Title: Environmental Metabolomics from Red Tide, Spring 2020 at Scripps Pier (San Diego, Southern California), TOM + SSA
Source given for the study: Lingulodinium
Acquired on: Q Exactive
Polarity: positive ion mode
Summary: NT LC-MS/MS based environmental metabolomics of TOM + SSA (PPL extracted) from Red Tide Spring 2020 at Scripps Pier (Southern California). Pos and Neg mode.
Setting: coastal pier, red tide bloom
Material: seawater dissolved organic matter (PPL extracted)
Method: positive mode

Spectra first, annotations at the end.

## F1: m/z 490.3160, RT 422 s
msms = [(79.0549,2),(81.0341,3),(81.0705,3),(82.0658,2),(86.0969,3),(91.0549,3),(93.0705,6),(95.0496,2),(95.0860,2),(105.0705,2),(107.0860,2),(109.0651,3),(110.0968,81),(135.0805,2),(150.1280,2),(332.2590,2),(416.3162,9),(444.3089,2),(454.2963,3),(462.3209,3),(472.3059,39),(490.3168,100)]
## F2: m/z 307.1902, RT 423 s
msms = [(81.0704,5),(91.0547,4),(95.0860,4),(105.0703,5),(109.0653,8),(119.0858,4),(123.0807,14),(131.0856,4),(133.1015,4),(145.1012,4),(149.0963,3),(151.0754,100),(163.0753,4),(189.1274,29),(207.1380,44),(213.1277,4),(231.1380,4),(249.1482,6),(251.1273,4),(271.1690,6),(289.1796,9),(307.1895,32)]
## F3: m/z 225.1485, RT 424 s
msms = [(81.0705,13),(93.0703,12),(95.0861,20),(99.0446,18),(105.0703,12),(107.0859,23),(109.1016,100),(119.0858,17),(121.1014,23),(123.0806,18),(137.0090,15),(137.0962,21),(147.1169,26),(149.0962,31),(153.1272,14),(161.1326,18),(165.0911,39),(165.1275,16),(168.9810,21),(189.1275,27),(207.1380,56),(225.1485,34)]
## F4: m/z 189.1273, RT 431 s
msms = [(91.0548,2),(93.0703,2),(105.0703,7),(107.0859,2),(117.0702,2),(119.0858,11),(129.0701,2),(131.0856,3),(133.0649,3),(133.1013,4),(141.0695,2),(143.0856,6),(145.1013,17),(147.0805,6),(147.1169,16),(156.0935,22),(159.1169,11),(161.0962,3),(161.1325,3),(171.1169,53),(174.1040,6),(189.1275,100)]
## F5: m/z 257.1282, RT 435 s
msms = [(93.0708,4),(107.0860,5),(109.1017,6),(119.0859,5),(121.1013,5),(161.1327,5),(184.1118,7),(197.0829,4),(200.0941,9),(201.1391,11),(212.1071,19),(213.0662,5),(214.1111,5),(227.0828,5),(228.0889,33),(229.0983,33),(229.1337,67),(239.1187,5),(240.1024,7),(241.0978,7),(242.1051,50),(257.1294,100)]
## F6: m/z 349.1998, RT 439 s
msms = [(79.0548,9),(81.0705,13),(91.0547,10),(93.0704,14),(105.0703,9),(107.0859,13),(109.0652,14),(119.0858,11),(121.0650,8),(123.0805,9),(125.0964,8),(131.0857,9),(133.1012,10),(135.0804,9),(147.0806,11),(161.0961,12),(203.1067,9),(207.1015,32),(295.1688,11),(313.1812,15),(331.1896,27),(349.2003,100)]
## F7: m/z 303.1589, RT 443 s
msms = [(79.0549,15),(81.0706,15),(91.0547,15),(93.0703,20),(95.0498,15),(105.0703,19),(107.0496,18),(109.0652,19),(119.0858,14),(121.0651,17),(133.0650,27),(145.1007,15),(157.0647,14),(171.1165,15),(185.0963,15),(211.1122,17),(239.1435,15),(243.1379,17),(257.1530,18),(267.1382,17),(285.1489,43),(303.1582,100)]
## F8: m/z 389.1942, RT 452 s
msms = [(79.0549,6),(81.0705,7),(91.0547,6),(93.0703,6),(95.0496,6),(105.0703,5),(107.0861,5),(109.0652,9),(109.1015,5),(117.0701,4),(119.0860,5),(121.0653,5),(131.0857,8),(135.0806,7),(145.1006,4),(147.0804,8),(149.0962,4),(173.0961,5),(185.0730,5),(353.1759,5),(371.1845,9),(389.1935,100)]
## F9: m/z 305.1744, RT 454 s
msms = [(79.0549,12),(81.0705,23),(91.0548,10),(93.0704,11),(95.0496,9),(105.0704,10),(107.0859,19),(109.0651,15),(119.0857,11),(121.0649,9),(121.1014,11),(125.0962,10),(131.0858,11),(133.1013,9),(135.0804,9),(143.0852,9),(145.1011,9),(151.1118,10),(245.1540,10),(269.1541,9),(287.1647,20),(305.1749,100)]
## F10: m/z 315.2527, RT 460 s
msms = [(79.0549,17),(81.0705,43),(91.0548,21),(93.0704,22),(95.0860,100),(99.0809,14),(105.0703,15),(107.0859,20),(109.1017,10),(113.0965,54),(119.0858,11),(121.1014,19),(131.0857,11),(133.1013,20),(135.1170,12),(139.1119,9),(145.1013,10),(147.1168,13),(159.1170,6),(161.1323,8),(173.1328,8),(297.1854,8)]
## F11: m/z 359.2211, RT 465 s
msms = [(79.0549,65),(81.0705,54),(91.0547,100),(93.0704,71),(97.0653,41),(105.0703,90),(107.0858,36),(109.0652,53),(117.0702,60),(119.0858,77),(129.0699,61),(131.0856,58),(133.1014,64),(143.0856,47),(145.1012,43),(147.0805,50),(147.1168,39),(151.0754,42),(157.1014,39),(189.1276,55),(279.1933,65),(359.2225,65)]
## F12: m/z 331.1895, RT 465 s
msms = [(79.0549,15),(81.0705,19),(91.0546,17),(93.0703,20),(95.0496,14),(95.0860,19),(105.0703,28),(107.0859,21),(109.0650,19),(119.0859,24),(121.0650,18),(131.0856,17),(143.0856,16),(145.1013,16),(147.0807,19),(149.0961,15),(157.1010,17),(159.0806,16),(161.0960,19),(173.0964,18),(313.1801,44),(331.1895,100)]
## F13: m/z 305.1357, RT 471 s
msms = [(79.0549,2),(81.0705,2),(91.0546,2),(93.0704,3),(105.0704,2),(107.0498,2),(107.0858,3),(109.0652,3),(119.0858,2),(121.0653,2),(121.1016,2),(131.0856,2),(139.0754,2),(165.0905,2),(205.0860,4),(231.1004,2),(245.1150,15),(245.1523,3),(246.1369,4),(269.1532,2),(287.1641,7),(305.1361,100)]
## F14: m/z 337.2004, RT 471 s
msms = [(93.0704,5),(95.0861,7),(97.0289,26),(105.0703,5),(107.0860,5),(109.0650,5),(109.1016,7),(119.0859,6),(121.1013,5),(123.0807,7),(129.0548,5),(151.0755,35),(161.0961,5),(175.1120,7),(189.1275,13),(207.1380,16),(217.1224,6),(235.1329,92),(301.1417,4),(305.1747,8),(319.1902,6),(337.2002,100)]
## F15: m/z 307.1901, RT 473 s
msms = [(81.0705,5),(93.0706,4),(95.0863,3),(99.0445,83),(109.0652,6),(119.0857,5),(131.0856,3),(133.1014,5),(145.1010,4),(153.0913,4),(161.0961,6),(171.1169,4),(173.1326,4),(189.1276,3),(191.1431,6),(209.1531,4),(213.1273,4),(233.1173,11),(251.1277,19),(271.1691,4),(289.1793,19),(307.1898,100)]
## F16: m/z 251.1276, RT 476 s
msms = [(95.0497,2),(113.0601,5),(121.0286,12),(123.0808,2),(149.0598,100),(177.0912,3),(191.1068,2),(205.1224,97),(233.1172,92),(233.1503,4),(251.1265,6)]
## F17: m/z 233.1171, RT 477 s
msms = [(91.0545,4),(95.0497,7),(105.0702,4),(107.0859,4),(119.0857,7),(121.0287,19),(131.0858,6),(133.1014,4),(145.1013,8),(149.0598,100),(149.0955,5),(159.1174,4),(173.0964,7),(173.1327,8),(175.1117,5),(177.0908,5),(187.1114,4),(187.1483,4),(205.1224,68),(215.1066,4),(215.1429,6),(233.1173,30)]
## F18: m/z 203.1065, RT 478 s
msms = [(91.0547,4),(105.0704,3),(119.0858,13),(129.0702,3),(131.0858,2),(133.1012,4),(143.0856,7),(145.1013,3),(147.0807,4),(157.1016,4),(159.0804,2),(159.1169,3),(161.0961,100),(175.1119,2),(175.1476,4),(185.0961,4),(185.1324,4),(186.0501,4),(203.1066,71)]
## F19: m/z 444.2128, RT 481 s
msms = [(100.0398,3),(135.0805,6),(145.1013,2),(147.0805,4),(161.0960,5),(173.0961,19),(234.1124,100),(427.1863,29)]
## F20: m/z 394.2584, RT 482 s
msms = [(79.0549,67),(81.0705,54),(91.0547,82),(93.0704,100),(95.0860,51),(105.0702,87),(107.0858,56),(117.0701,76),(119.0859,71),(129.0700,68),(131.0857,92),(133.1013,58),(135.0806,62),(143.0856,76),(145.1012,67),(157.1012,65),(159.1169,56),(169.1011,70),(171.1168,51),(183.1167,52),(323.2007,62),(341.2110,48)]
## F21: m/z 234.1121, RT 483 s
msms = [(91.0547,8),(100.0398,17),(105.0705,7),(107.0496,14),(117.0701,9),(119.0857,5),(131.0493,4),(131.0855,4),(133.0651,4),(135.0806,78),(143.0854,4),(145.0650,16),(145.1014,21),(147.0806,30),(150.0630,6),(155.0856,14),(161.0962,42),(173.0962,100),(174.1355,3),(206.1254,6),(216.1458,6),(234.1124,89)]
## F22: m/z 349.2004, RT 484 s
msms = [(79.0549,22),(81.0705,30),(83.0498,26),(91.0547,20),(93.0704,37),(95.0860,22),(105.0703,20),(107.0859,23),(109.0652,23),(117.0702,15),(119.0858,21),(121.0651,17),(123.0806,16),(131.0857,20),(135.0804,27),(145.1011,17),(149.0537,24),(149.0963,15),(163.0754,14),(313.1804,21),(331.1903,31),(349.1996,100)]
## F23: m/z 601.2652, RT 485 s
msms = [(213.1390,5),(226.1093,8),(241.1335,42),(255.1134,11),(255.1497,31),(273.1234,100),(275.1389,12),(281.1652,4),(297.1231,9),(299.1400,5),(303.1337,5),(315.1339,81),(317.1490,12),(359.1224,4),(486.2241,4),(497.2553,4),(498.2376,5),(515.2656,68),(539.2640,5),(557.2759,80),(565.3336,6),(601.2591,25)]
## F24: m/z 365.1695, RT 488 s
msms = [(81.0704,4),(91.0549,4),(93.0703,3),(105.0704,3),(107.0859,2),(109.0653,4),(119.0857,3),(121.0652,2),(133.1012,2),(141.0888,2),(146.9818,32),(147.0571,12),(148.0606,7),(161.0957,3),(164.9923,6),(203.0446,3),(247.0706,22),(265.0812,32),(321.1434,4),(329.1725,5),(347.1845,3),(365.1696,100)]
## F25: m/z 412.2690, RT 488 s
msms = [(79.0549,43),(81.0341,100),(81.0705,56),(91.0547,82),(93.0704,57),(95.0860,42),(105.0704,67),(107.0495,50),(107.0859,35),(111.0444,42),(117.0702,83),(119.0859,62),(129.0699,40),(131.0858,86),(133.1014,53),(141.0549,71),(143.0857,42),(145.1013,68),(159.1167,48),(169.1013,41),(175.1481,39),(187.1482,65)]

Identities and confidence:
F1 (490.3160): The ion is C28H44NO6+.
Peaks:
490.3168 precursor
472.3059 C28H42NO5+
416.3162 C26H42NO3+
110.0968 C7H12N+
93.0705 C7H9+
F2 (307.1902): The ion is C18H27O4+.
Peaks:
307.1895 precursor
289.1796 C18H25O3+
271.1690 C18H23O2+
249.1482 C15H21O3+
207.1380 C13H19O2+
189.1274 C13H17O+
163.0753 C10H11O2+
151.0754 C9H11O2+
145.1012 C11H13+
123.0807 C8H11O+
109.0653 C7H9O+
105.0703 C8H9+
81.0704 C6H9+
F3 (225.1485): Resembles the [M+H]+ spectrum of 7-methylidene-10-oxo-4-propan-2-ylundec-5-enoic acid (C=C(C=CC(CCC(=O)O)C(C)C)CCC(C)=O, m/z 253.1798); the precursor differs by -C2H4. (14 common, 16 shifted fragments) Ion C13H21O3+, neutral C13H20O3. The formula is firmer than the structure.
Peaks:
225.1485 precursor
207.1380 C13H19O2+
189.1275 C13H17O+
165.1275 C11H17O+
165.0911 C10H13O2+
161.1326 C12H17+
149.0962 C10H13O+
147.1169 C11H15+
137.0962 C9H13O+
123.0806 C8H11O+
121.1014 C9H13+
119.0858 C9H11+
109.1016 C8H13+
107.0859 C8H11+
105.0703 C8H9+
99.0446 C5H7O2+
95.0861 C7H11+
93.0703 C7H9+
81.0705 C6H9+
F4 (189.1273): The ion is C13H17O+.
Peaks:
189.1275 precursor
174.1040 C12H14O+•
171.1169 C13H15+
161.1325 C12H17+
161.0962 C11H13O+
159.1169 C12H15+
156.0935 C12H12+•
147.1169 C11H15+
147.0805 C10H11O+
145.1013 C11H13+
143.0856 C11H11+
133.1013 C10H13+
133.0649 C9H9O+
131.0856 C10H11+
119.0858 C9H11+
117.0702 C9H9+
105.0703 C8H9+
91.0548 C7H7+
F5 (257.1282): The ion is C15H17N2O2+.
Peaks:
257.1294 precursor
242.1051 C14H14N2O2+•
241.0978 C14H13N2O2+
240.1024 C15H14NO2+
239.1187 C15H15N2O+
229.1337 C14H17N2O+
229.0983 C13H13N2O2+
228.0889 C13H12N2O2+•
227.0828 C13H11N2O2+
213.0662 C12H9N2O2+
212.1071 C14H14NO+
201.1391 C13H17N2+
200.0941 C12H12N2O+•
184.1118 C13H14N+
161.1327 C12H17+
121.1013 C9H13+
119.0859 C9H11+
109.1017 C8H13+
107.0860 C8H11+
93.0708 C7H9+
F6 (349.1998): The ion is C20H29O5+.
Peaks:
349.2003 precursor
331.1896 C20H27O4+
313.1812 C20H25O3+
295.1688 C20H23O2+
207.1015 C12H15O3+
203.1067 C13H15O2+
161.0961 C11H13O+
147.0806 C10H11O+
135.0804 C9H11O+
133.1012 C10H13+
131.0857 C10H11+
125.0964 C8H13O+
123.0805 C8H11O+
121.0650 C8H9O+
119.0858 C9H11+
109.0652 C7H9O+
107.0859 C8H11+
105.0703 C8H9+
93.0704 C7H9+
91.0547 C7H7+
81.0705 C6H9+
79.0548 C6H7+
F7 (303.1589): The ion is C18H23O4+.
Peaks:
303.1582 precursor
285.1489 C18H21O3+
267.1382 C18H19O2+
257.1530 C17H21O2+
243.1379 C16H19O2+
239.1435 C17H19O+
211.1122 C15H15O+
185.0963 C13H13O+
171.1165 C13H15+
157.0647 C11H9O+
145.1007 C11H13+
133.0650 C9H9O+
121.0651 C8H9O+
119.0858 C9H11+
109.0652 C7H9O+
107.0496 C7H7O+
105.0703 C8H9+
95.0498 C6H7O+
93.0703 C7H9+
91.0547 C7H7+
81.0706 C6H9+
79.0549 C6H7+
F8 (389.1942): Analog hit: Bufarenogin | CC12CCC(O)CC1CCC1C2C(=O)C(O)C2(C)C(c3ccc(=O)oc3)CCC12O | [M+H]+ | delta -28.0313 | -C2H4. (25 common, 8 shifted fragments) Formula C22H28O6, [M+H]+. The scaffold is a hypothesis.
Peaks:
389.1935 precursor
371.1845 C22H27O5+
173.0961 C12H13O+
149.0962 C10H13O+
147.0804 C10H11O+
145.1006 C11H13+
131.0857 C10H11+
121.0653 C8H9O+
119.0860 C9H11+
117.0701 C9H9+
109.1015 C8H13+
109.0652 C7H9O+
107.0861 C8H11+
105.0703 C8H9+
95.0496 C6H7O+
93.0703 C7H9+
91.0547 C7H7+
81.0705 C6H9+
79.0549 C6H7+
F9 (305.1744): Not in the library, but it fragments like parthenolide (C=C1C(=O)OC2C1CCC(C)=CCCC1(C)OC21) offset by +56.0262 = +C3H4O. 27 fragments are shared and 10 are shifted. Likely C18H24O4, observed as [M+H]+. The formula is firmer than the structure.
Peaks:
305.1749 precursor
287.1647 C18H23O3+
269.1541 C18H21O2+
245.1540 C16H21O2+
151.1118 C10H15O+
145.1011 C11H13+
143.0852 C11H11+
135.0804 C9H11O+
133.1013 C10H13+
131.0858 C10H11+
125.0962 C8H13O+
121.1014 C9H13+
121.0649 C8H9O+
119.0857 C9H11+
109.0651 C7H9O+
107.0859 C8H11+
105.0704 C8H9+
93.0704 C7H9+
91.0548 C7H7+
81.0705 C6H9+
79.0549 C6H7+
F10 (315.2527): Likely formula C18H34O4 ([M+H]+, ion C18H35O4+).
Peaks:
173.1328 C13H17+
161.1323 C12H17+
159.1170 C12H15+
147.1168 C11H15+
145.1013 C11H13+
139.1119 C9H15O+
135.1170 C10H15+
133.1013 C10H13+
131.0857 C10H11+
121.1014 C9H13+
119.0858 C9H11+
113.0965 C7H13O+
109.1017 C8H13+
107.0859 C8H11+
105.0703 C8H9+
99.0809 C6H11O+
95.0860 C7H11+
93.0704 C7H9+
91.0548 C7H7+
81.0705 C6H9+
79.0549 C6H7+
F11 (359.2211): Likely formula C22H30O4 ([M+H]+, ion C22H31O4+).
Candidates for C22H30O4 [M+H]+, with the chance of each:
Canrenoic acid, CC12CCC(=O)C=C1C=CC1C2CCC2(C)C1CCC2(O)CCC(=O)O (0.23)
13-epi-13-J4-NeuroP, CCC1C(=O)C=CC1C=CC(O)CC=CCC=CCC=CCCC(=O)O (0.04)
something else (0.73)
Peaks:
359.2225 precursor
189.1276 C13H17O+
157.1014 C12H13+
151.0754 C9H11O2+
147.1168 C11H15+
147.0805 C10H11O+
145.1012 C11H13+
143.0856 C11H11+
133.1014 C10H13+
131.0856 C10H11+
129.0699 C10H9+
119.0858 C9H11+
117.0702 C9H9+
109.0652 C7H9O+
107.0858 C8H11+
105.0703 C8H9+
97.0653 C6H9O+
93.0704 C7H9+
91.0547 C7H7+
81.0705 C6H9+
79.0549 C6H7+
F12 (331.1895): Level 3: related to the [M+H]+ ion of 4-Androsten-11beta-ol-3,17-dione, CC12CC(O)C3C(CCC4=CC(=O)CCC43C)C1CCC2=O, with +CO (+27.9949 Da). (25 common, 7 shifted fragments) Likely C20H26O4, observed as [M+H]+. The scaffold is a hypothesis.
Peaks:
331.1895 precursor
173.0964 C12H13O+
161.0960 C11H13O+
159.0806 C11H11O+
157.1010 C12H13+
149.0961 C10H13O+
147.0807 C10H11O+
145.1013 C11H13+
143.0856 C11H11+
131.0856 C10H11+
121.0650 C8H9O+
119.0859 C9H11+
109.0650 C7H9O+
107.0859 C8H11+
105.0703 C8H9+
95.0860 C7H11+
95.0496 C6H7O+
93.0703 C7H9+
91.0546 C7H7+
81.0705 C6H9+
79.0549 C6H7+
F13 (305.1357): Likely formula C15H22O5 ([M+Na]+, ion C15H22NaO5+).
Peaks:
305.1361 precursor
245.1150 C13H18NaO3+
231.1004 C12H16NaO3+
205.0860 C12H13O3+
165.0905 C10H13O2+
139.0754 C8H11O2+
131.0856 C10H11+
121.1016 C9H13+
121.0653 C8H9O+
119.0858 C9H11+
109.0652 C7H9O+
107.0858 C8H11+
107.0498 C7H7O+
105.0704 C8H9+
93.0704 C7H9+
91.0546 C7H7+
81.0705 C6H9+
79.0549 C6H7+
F14 (337.2004): The ion is C19H29O5+.
Peaks:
337.2002 precursor
319.1902 C19H27O4+
305.1747 C18H25O4+
235.1329 C14H19O3+
217.1224 C14H17O2+
207.1380 C13H19O2+
189.1275 C13H17O+
175.1120 C12H15O+
161.0961 C11H13O+
151.0755 C9H11O2+
129.0548 C6H9O3+
123.0807 C8H11O+
121.1013 C9H13+
119.0859 C9H11+
109.1016 C8H13+
109.0650 C7H9O+
107.0860 C8H11+
105.0703 C8H9+
97.0289 C5H5O2+
95.0861 C7H11+
93.0704 C7H9+
F15 (307.1901): The ion is C18H27O4+.
Peaks:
307.1898 precursor
289.1793 C18H25O3+
271.1691 C18H23O2+
251.1277 C14H19O4+
233.1173 C14H17O3+
213.1273 C15H17O+
209.1531 C13H21O2+
191.1431 C13H19O+
189.1276 C13H17O+
173.1326 C13H17+
171.1169 C13H15+
161.0961 C11H13O+
153.0913 C9H13O2+
145.1010 C11H13+
133.1014 C10H13+
131.0856 C10H11+
119.0857 C9H11+
109.0652 C7H9O+
99.0445 C5H7O2+
93.0706 C7H9+
81.0705 C6H9+
F16 (251.1276): The ion is C14H19O4+. Class: Organooxygen compounds.
Peaks:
251.1265 precursor
233.1172 C14H17O3+
205.1224 C13H17O2+
149.0598 C9H9O2+
121.0286 C7H5O2+
113.0601 C6H9O2+
F17 (233.1171): The ion is C14H17O3+. Class: Organooxygen compounds. May be an in-source fragment of F16.
Peaks:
233.1173 precursor
215.1066 C14H15O2+
205.1224 C13H17O2+
177.0908 C11H13O2+
175.1117 C12H15O+
173.0964 C12H13O+
159.1174 C12H15+
149.0955 C10H13O+
149.0598 C9H9O2+
145.1013 C11H13+
133.1014 C10H13+
131.0858 C10H11+
121.0287 C7H5O2+
119.0857 C9H11+
107.0859 C8H11+
105.0702 C8H9+
95.0497 C6H7O+
F18 (203.1065): The ion is C13H15O2+.
Peaks:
203.1066 precursor
161.0961 C11H13O+
157.1016 C12H13+
143.0856 C11H11+
133.1012 C10H13+
119.0858 C9H11+
F19 (444.2128): The ion is C23H30N3O6+. Class: Benzene and substituted derivatives.
Peaks:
427.1863 C23H27N2O6+
234.1124 C13H16NO3+
173.0961 C12H13O+
161.0960 C11H13O+
135.0805 C9H11O+
F20 (394.2584): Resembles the [M+NH4]+ spectrum of Iloprost (CC#CCC(C)C(O)C=CC1C(O)CC2CC(=CCCCC(=O)O)CC21, m/z 378.2639); the precursor differs by +O. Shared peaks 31, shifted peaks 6. Formula C22H32O5, [M+NH4]+. Reads as an extra oxygen (hydroxylated or oxidized form). The formula is firmer than the structure.
Peaks:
341.2110 C22H29O3+
323.2007 C22H27O2+
183.1167 C14H15+
171.1168 C13H15+
169.1011 C13H13+
159.1169 C12H15+
157.1012 C12H13+
145.1012 C11H13+
143.0856 C11H11+
135.0806 C9H11O+
133.1013 C10H13+
131.0857 C10H11+
129.0700 C10H9+
119.0859 C9H11+
117.0701 C9H9+
107.0858 C8H11+
105.0702 C8H9+
95.0860 C7H11+
93.0704 C7H9+
91.0547 C7H7+
81.0705 C6H9+
79.0549 C6H7+
F21 (234.1121): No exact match. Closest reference: Metaxalone, Cc1cc(C)cc(OCC2CNC(=O)O2)c1 ([M+H]+ 222.1125), shifted by +12.0000 (+C). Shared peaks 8, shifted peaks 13. Likely C13H15NO3, observed as [M+H]+. The scaffold is a hypothesis. Possibly an in-source product of F19.
Peaks:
234.1124 precursor
173.0962 C12H13O+
161.0962 C11H13O+
155.0856 C12H11+
147.0806 C10H11O+
145.1014 C11H13+
145.0650 C10H9O+
143.0854 C11H11+
135.0806 C9H11O+
131.0855 C10H11+
131.0493 C9H7O+
119.0857 C9H11+
117.0701 C9H9+
107.0496 C7H7O+
105.0705 C8H9+
100.0398 C4H6NO2+
91.0547 C7H7+
F22 (349.2004): Likely formula C20H28O5 ([M+H]+, ion C20H29O5+).
Peaks:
349.1996 precursor
331.1903 C20H27O4+
313.1804 C20H25O3+
163.0754 C10H11O2+
149.0963 C10H13O+
145.1011 C11H13+
135.0804 C9H11O+
131.0857 C10H11+
123.0806 C8H11O+
121.0651 C8H9O+
119.0858 C9H11+
117.0702 C9H9+
109.0652 C7H9O+
107.0859 C8H11+
105.0703 C8H9+
95.0860 C7H11+
93.0704 C7H9+
91.0547 C7H7+
83.0498 C5H7O+
81.0705 C6H9+
79.0549 C6H7+
F23 (601.2652): Likely formula C33H36N4O7 ([M+H]+, ion C33H37N4O7+). Class: Tetrapyrroles and derivatives.
Peaks:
557.2759 C32H37N4O5+
515.2656 C30H35N4O4+
317.1490 C17H21N2O4+
315.1339 C17H19N2O4+
303.1337 C16H19N2O4+
299.1400 C17H19N2O3+
297.1231 C17H17N2O3+
275.1389 C15H19N2O3+
273.1234 C15H17N2O3+
255.1497 C16H19N2O+
255.1134 C15H15N2O2+
241.1335 C15H17N2O+
213.1390 C14H17N2+
F24 (365.1695): Likely formula C14H31O7P ([M+Na]+, ion C14H31NaO7P+). Class: Organic phosphoric acids and derivatives.
Candidates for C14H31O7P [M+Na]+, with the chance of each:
bis(2-butoxyethyl) 2-hydroxyethyl phosphate, CCCCOCCOP(=O)(OCCO)OCCOCCCC (0.47)
something else (0.53)
Peaks:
365.1696 precursor
329.1725 C13H30O7P+
321.1434 C12H27NaO6P+
265.0812 C8H19NaO6P+
247.0706 C8H17NaO5P+
203.0446 C6H13NaO4P+
164.9923 C2H7NaO5P+
161.0957 C11H13O+
146.9818 C2H5NaO4P+
141.0888 C6H14NaO2+
133.1012 C10H13+
121.0652 C8H9O+
119.0857 C9H11+
109.0653 C7H9O+
107.0859 C8H11+
105.0704 C8H9+
93.0703 C7H9+
91.0549 C7H7+
81.0704 C6H9+
F25 (412.2690): Level 3: related to the [M+NH4]+ ion of Limaprost, CCCCC(C)CC(O)C=CC1C(O)CC(=O)C1CCCCC=CC(=O)O, with +O -H2 (+13.9793 Da). 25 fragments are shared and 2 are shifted. Ion C22H38NO6+, neutral C22H34O6. Treat the relationship as a lead only.
Peaks:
169.1013 C13H13+
159.1167 C12H15+
145.1013 C11H13+
143.0857 C11H11+
133.1014 C10H13+
131.0858 C10H11+
129.0699 C10H9+
119.0859 C9H11+
117.0702 C9H9+
107.0859 C8H11+
107.0495 C7H7O+
105.0704 C8H9+
95.0860 C7H11+
93.0704 C7H9+
91.0547 C7H7+
81.0705 C6H9+
81.0341 C5H5O+
79.0549 C6H7+
